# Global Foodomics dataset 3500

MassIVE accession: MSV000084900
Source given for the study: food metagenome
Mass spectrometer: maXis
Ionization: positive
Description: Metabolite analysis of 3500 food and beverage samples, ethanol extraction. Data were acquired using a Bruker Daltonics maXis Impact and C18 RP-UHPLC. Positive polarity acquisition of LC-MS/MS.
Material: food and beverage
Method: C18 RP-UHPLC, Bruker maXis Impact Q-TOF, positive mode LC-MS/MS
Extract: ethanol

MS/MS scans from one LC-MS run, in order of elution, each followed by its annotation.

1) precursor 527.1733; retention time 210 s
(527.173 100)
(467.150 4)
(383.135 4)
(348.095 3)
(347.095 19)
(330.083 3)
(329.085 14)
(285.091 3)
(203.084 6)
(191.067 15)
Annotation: C22H32NaO13+; most likely C22H32O13 as [M+Na]+. No structure assigned.
Assigned peaks: 527.173 C22H32NaO13+ (precursor); 467.150 C20H28NaO11+ (loss of C2H4O2); 329.085 C14H17O9+; 285.091 C20H13O2+; 191.067 C9H12NaO3+

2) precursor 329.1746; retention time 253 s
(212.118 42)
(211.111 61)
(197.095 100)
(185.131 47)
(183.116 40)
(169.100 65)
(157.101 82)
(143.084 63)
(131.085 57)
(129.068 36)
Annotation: Ion formula C20H25O4+; adduct and structure open.
Assigned peaks: 212.118 C15H16O+•; 211.111 C15H15O+; 197.095 C14H13O+; 185.131 C14H17+; 183.116 C14H15+; 169.100 C13H13+; 157.101 C12H13+; 143.084 C11H11+; 131.085 C10H11+; 129.068 C10H9+

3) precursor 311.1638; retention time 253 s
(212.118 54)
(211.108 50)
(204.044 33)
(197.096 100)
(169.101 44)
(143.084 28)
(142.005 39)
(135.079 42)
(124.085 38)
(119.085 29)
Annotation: Ion formula C20H23O3+; adduct and structure open.
Chance of each structure for C20H22O3 [M+H]+: CC(C=CC=C(C)C1=Cc2cc(C)cc(C)c2OC1)=CC(=O)O, p=0.10; none of these, p=0.90
Assigned peaks: 212.118 C15H16O+•; 197.096 C14H13O+; 169.101 C13H13+; 143.084 C11H11+; 135.079 C9H11O+; 119.085 C9H11+

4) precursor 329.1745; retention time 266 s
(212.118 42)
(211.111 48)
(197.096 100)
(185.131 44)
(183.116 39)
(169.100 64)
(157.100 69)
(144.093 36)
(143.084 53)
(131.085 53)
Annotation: Ion formula C20H25O4+; adduct and structure open.
Assigned peaks: 212.118 C15H16O+•; 211.111 C15H15O+; 197.096 C14H13O+; 185.131 C14H17+; 183.116 C14H15+; 169.100 C13H13+; 157.100 C12H13+; 144.093 C11H12+•; 143.084 C11H11+; 131.085 C10H11+

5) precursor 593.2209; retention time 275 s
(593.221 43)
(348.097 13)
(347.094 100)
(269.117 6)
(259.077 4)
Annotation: C27H38NaO13+; most likely C27H38O13 as [M+Na]+. No structure assigned.
Assigned peaks: 593.221 C27H38NaO13+ (precursor); 269.117 C17H17O3+; 259.077 C9H16NaO7+

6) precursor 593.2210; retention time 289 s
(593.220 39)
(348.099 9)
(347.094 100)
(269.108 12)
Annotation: C27H38NaO13+; most likely C27H38O13 as [M+Na]+. No structure assigned.

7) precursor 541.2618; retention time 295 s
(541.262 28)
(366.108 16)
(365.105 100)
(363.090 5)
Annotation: C25H42NaO11+; most likely C25H42O11 as [M+Na]+. No structure assigned.

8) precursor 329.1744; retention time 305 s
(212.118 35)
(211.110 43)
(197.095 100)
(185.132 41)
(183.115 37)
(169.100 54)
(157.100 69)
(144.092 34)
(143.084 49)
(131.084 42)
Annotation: Ion formula C20H25O4+; adduct and structure open.
Assigned peaks: 212.118 C15H16O+•; 211.110 C15H15O+; 197.095 C14H13O+; 185.132 C14H17+; 183.115 C14H15+; 169.100 C13H13+; 157.100 C12H13+; 144.092 C11H12+•; 143.084 C11H11+; 131.084 C10H11+

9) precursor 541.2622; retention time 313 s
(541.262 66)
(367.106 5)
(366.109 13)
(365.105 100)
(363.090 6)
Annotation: C25H42NaO11+; most likely C25H42O11 as [M+Na]+. No structure assigned.

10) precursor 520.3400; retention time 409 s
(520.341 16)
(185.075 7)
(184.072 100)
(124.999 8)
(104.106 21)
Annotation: LPC 18:2, C26H50NO7P, [M+H]+; lysophosphatidylcholine by its class-specific fragments. Double-bond position and branching are not determined.
Assigned peaks: 520.341 C26H51NO7P+ (precursor); 184.072 C5H15NO4P+; 124.999 C2H6O4P+; 104.106 C5H14NO+

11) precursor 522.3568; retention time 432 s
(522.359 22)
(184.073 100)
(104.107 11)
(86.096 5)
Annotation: Ion formula C26H53NO7P+; adduct and structure open. Class: Glycerophospholipids.
Assigned peaks: 522.359 C26H53NO7P+ (precursor); 184.073 C5H15NO4P+; 104.107 C5H14NO+; 86.096 C5H12N+
